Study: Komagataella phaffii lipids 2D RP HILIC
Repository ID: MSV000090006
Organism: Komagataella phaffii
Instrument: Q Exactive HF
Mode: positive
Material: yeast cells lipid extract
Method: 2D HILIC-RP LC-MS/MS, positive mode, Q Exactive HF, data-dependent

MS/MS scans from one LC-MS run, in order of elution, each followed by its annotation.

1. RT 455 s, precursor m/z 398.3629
{"data": [[87.019,40],[100.075,168,"C5H10NO+"],[114.091,798,"C6H12NO+"],[204.225,41],[280.300,677,"C19H38N+"],[296.331,376,"C20H42N+"],[298.310,156,"C19H40NO+"],[304.354,50],[338.342,1000,"C22H44NO+"],[380.389,81]]}
What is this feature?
C24H48NO3+; most likely C24H47NO3 as [M+H]+. No structure assigned. Likely class: Carboxylic acids and derivatives.

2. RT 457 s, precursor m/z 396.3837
{"data": [[60.045,1000,"C2H6NO+"],[83.086,55,"C6H11+"],[95.085,77,"C7H11+"],[97.101,56,"C7H13+"],[109.101,82,"C8H13+"],[123.941,52],[219.116,42],[284.331,81,"C19H42N+"],[304.350,48],[319.337,42,"C23H43+"],[337.345,45],[354.372,178,"C23H48NO+"],[378.373,65,"C25H48NO+"],[396.383,212,"precursor"]]}
Which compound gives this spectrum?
Best ion formula, uncertain: C25H50NO2+.

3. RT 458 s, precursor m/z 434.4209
{"data": [[57.070,246,"C4H9+"],[71.086,520,"C5H11+"],[83.085,55,"C6H11+"],[85.101,480,"C6H13+"],[89.060,1000],[133.086,276],[151.097,617,"C6H15O4+"],[284.884,41],[304.339,69]]}
Annotation?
C25H56NO4+; most likely C25H52O4 as [M+NH4]+. No structure assigned. Likely class: Organooxygen compounds.
Candidates for C25H52O4 [M+NH4]+, with the chance of each: 2-[2-(2-nonadecoxyethoxy)ethoxy]ethanol, CCCCCCCCCCCCCCCCCCCOCCOCCOCCO 0.19; CCCCCCCCCCOCCOCCOCCOCCCCCCCCC (in silico) 0.12; other 0.69

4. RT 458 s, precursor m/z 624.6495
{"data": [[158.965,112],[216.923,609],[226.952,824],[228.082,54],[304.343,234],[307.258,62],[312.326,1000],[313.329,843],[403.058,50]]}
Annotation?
Unknown.

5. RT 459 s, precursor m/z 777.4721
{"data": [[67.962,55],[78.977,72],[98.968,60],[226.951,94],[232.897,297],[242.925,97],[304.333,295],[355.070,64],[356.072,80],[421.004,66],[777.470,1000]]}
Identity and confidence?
No confident match or formula.

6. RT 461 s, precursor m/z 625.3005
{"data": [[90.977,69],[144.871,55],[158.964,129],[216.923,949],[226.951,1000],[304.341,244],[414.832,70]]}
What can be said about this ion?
No confident match or formula.

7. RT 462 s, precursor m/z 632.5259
{"data": [[67.054,94,"C5H7+"],[81.070,211,"C6H9+"],[95.086,226,"C7H11+"],[109.101,149,"C8H13+"],[121.101,131,"C9H13+"],[123.117,81,"C9H15+"],[133.101,42,"C10H13+"],[135.117,113,"C10H15+"],[149.133,111,"C11H17+"],[261.222,187,"C18H29O+"],[304.343,114],[335.258,752,"C21H35O3+"],[337.274,1000,"C21H37O3+"],[597.486,156,"C39H65O4+"]]}
What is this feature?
diacylglycerol; DG 18:2_18:3; C39H66O5; [M+NH4]+. Double-bond positions are not determined.

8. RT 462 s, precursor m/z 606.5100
{"data": [[81.070,160,"C6H9+"],[123.117,168,"C9H15+"],[135.117,102,"C10H15+"],[136.957,111],[157.810,97],[261.222,148,"C18H29O+"],[265.958,121],[304.338,471],[304.375,116],[309.244,197,"C22H31N+•"],[311.259,1000,"C19H35O3+"],[335.258,849,"C21H35O3+"],[337.278,246],[571.475,185]]}
Best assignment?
DG 16:1_18:3, C37H64O5, [M+NH4]+; diacylglycerol by its class-specific fragments.

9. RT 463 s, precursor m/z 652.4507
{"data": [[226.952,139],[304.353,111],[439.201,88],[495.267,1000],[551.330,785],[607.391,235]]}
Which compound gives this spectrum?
Not annotated.

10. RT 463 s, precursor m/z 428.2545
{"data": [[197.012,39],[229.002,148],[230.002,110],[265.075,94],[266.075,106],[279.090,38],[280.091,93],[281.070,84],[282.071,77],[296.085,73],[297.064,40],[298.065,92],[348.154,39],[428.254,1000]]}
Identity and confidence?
Unknown.

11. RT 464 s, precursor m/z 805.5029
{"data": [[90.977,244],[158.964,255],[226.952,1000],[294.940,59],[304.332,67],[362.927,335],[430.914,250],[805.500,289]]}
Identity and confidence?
Unknown.

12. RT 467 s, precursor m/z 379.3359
{"data": [[57.070,178,"C4H9+"],[69.070,1000,"C5H9+"],[81.070,121,"C6H9+"],[83.086,354,"C6H11+"],[95.086,135,"C7H11+"],[125.133,241,"C9H17+"],[145.101,256,"C11H13+"],[147.117,107,"C11H15+"],[159.117,243,"C12H15+"],[199.148,120,"C15H19+"],[253.195,206,"C19H25+"],[295.242,137,"C22H31+"],[309.258,130,"C23H33+"],[379.336,652,"precursor"]]}
Best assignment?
Ion formula C28H43+; adduct and structure open. Likely class: Steroids and steroid derivatives.
Candidates, with the chance of each: Ergosterol, CC(C)C(C)C=CC(C)C1CCC2C3=CC=C4CC(O)CCC4(C)C3CCC21C as [M+H-H2O]+ 0.26; CC(C)C(C)C=CC(C)C1CCC2C3C(O)C=C4CC(O)CCC4(C)C3CCC12C as [M+H-2H2O]+ 0.08; CC1=C(C=CC2=CCCC3(C)C2CCC3C(C)C=CC(C)C(C)C)CC(O)CC1 as [M+H-H2O]+ 0.04; ergosta-7,22-diene-3beta,6beta-diol, CC(C)C(C)C=CC(C)C1CCC2C3=CC(O)C4CC(O)CCC4(C)C3CCC21C as [M+H-2H2O]+ 0.03; other 0.59

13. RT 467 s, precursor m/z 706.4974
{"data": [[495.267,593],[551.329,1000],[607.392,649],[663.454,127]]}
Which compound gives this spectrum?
No annotation.

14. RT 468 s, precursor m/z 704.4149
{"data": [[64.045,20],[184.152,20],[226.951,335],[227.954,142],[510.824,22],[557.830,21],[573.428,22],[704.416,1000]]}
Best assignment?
No confident match or formula.

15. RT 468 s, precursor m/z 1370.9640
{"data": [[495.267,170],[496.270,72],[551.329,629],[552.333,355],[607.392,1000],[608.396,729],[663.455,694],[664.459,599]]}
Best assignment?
No annotation.

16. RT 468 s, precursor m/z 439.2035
{"data": [[57.070,62,"C4H9+"],[327.078,713,"C18H16O4P+"],[383.141,1000,"C22H24O4P+"],[439.204,478,"precursor"]]}
What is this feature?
C26H32O4P+; most likely C26H31O4P as [M+H]+. No structure assigned.
Candidates for C26H31O4P [M+H]+, with the chance of each: bis(4-tert-butylphenyl) phenyl phosphate, CC(C)(C)c1ccc(OP(=O)(Oc2ccccc2)Oc2ccc(C(C)(C)C)cc2)cc1 0.16; bis(2-tert-butylphenyl) phenyl phosphate, CC(C)(C)c1ccccc1OP(=O)(Oc1ccccc1)Oc1ccccc1C(C)(C)C 0.15; (2,4-ditert-butylphenyl) diphenyl phosphate, CC(C)(C)c1ccc(OP(=O)(Oc2ccccc2)Oc2ccccc2)c(C(C)(C)C)c1 0.05; bis(3-tert-butylphenyl) phenyl phosphate, CC(C)(C)c1cccc(OP(=O)(Oc2ccccc2)Oc2cccc(C(C)(C)C)c2)c1 0.03; other 0.61

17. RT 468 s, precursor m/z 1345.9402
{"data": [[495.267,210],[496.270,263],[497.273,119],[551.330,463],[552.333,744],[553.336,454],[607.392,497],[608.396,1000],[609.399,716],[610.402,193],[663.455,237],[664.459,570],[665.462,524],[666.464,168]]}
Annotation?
No annotation.

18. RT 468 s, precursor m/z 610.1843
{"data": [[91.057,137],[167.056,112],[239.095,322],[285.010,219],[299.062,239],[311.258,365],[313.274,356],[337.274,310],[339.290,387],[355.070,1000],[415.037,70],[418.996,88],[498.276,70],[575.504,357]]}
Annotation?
Unknown.

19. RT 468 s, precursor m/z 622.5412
{"data": [[67.054,61,"C5H7+"],[81.070,128,"C6H9+"],[83.085,61,"C6H11+"],[95.086,169,"C7H11+"],[97.101,65,"C7H13+"],[109.101,125,"C8H13+"],[121.101,75,"C9H13+"],[123.117,63,"C9H15+"],[135.117,67,"C10H15+"],[323.257,360,"C20H35O3+"],[325.274,1000,"C20H37O3+"],[337.274,973,"C21H37O3+"],[339.291,506,"C21H39O3+"],[587.504,633,"C38H67O4+"]]}
Which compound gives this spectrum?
DG 35:3, C38H68O5, [M+NH4]+; diacylglycerol by its class-specific fragments.

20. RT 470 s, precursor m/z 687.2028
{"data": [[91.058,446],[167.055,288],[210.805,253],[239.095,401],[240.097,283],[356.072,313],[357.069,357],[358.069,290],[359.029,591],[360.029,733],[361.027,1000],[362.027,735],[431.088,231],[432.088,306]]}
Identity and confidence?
Unknown.

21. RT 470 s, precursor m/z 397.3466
{"data": [[69.070,144,"C5H9+"],[83.086,52,"C6H11+"],[187.148,94,"C14H19+"],[201.165,57,"C15H21+"],[253.194,53,"C19H25+"],[257.189,48],[271.205,116,"C19H27O+"],[271.242,88,"C20H31+"],[295.243,204,"C22H31+"],[309.257,112,"C23H33+"],[313.253,306,"C22H33O+"],[327.267,103,"C23H35O+"],[379.336,405,"C28H43+"],[397.345,1000,"precursor"]]}
Which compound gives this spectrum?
Ion formula C28H45O+; adduct and structure open. Likely class: Steroids and steroid derivatives.

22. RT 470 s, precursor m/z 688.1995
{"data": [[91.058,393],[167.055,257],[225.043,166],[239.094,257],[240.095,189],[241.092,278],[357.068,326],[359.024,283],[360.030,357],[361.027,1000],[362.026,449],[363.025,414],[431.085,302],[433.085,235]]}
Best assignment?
Unknown.

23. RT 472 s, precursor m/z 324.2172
{"data": [[53.952,45],[148.023,40],[149.024,1000,"C8H5O3+"],[162.917,51],[205.086,74],[303.718,50],[304.357,303]]}
Annotation?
Ion formula C18H30NO4+; adduct and structure open. Likely class: Benzene and substituted derivatives.

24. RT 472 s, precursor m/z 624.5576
{"data": [[88.112,1000],[158.964,59],[216.923,273],[226.952,332],[304.363,54],[325.275,203,"C20H37O3+"],[339.289,215,"C21H39O3+"],[589.519,100,"C38H69O4+"]]}
Which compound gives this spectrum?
Ion formula C38H74NO5+; adduct and structure open. Likely class: Glycerolipids.

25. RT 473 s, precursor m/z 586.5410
{"data": [[85.101,42,"C6H13+"],[239.236,139,"C16H31O+"],[304.357,156],[313.274,1000,"C19H37O3+"],[551.504,736,"C35H67O4+"]]}
What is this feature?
Fragments are those of a diacylglycerol. Mass fits DG 16:0_16:0, C35H68O5, as [M+NH4]+. Branching and the place of the chain on the backbone are not determined.

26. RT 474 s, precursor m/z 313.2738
{"data": [[57.033,61,"C3H5O+"],[57.070,182,"C4H9+"],[71.086,234,"C5H11+"],[81.070,98,"C6H9+"],[83.086,109,"C6H11+"],[85.101,176,"C6H13+"],[95.086,178,"C7H11+"],[97.101,63,"C7H13+"],[109.102,98,"C8H13+"],[123.116,80,"C9H15+"],[239.236,30],[257.248,89,"C16H33O2+"],[304.346,125],[313.274,1000,"precursor"]]}
What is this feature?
Ion formula C19H37O3+; adduct and structure open. Possibly formed in the source. Co-elutes with 25, which gives this ion as a fragment: possibly formed in the source.

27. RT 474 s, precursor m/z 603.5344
{"data": [[69.070,239,"C5H9+"],[81.070,331,"C6H9+"],[83.086,343,"C6H11+"],[95.086,438,"C7H11+"],[97.101,258,"C7H13+"],[109.101,282,"C8H13+"],[111.117,171,"C8H15+"],[121.101,316,"C9H13+"],[123.117,138,"C9H15+"],[135.117,242,"C10H15+"],[149.133,146,"C11H17+"],[247.243,130,"C18H31+"],[265.253,213,"C18H33O+"],[603.537,1000,"precursor"]]}
Best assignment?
C39H71O4+; most likely C39H72O5 as [M+H-H2O]+. No structure assigned.

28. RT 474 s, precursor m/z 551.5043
{"data": [[57.070,372,"C4H9+"],[71.086,460,"C5H11+"],[81.070,303,"C6H9+"],[83.086,300,"C6H11+"],[85.101,377,"C6H13+"],[95.086,502,"C7H11+"],[97.101,182,"C7H13+"],[109.101,383,"C8H13+"],[123.117,220,"C9H15+"],[212.057,256],[239.237,302,"C16H31O+"],[439.204,173],[495.264,291],[551.503,1000,"precursor"]]}
What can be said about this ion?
Ion formula C35H67O4+; adduct and structure open.

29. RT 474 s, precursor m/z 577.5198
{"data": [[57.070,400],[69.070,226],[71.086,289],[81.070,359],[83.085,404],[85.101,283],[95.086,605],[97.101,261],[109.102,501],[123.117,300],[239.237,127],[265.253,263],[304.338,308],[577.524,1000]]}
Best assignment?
Not annotated.

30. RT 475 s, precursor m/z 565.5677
{"data": [[281.295,385,"C18H37N2+"],[282.279,932,"C18H36NO+"],[299.306,527,"C18H39N2O+"],[309.327,369,"C20H41N2+"],[310.311,1000,"C20H40NO+"],[327.337,484,"C20H43N2O+"],[565.572,104,"precursor"]]}
Which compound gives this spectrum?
Ion formula C36H73N2O2+; adduct and structure open. Likely class: Fatty Acyls.

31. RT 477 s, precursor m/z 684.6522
{"data": [[60.045,416,"C2H6NO+"],[74.069,45],[252.269,64,"C17H34N+"],[264.268,393,"C18H34N+"],[265.254,170,"C18H33O+"],[270.280,45,"C17H36NO+"],[282.279,1000,"C18H36NO+"],[300.289,402,"C18H38NO2+"],[304.347,146],[359.027,60],[384.384,69,"C24H50NO2+"],[628.554,41],[648.631,318,"C42H82NO3+"],[666.641,869,"C42H84NO4+"]]}
Which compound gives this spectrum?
Ion formula C42H86NO5+; adduct and structure open. Likely class: Sphingolipids.

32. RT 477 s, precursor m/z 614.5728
{"data": [[95.086,82,"C7H11+"],[103.142,50],[216.923,126],[226.952,59],[239.236,79],[259.324,59],[304.344,237],[313.273,728,"C19H37O3+"],[341.304,711,"C21H41O3+"],[579.537,1000,"C37H71O4+"]]}
Identity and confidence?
Head-group and chain ions give diacylglycerol: DG 16:0_18:0, C37H72O5, [M+NH4]+.

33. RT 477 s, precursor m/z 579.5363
{"data": [[57.070,350,"C4H9+"],[71.086,504,"C5H11+"],[81.070,302,"C6H9+"],[83.086,287,"C6H11+"],[85.101,391,"C6H13+"],[95.086,473,"C7H11+"],[97.101,237,"C7H13+"],[109.101,334,"C8H13+"],[111.117,143,"C8H15+"],[123.117,209,"C9H15+"],[211.173,360],[239.236,129,"C16H31O+"],[301.141,161],[579.536,1000,"precursor"]]}
Which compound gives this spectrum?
Ion formula C37H71O4+; adduct and structure open. Likely class: Glycerolipids. Co-elutes with 32, which gives this ion as a fragment: possibly formed in the source.
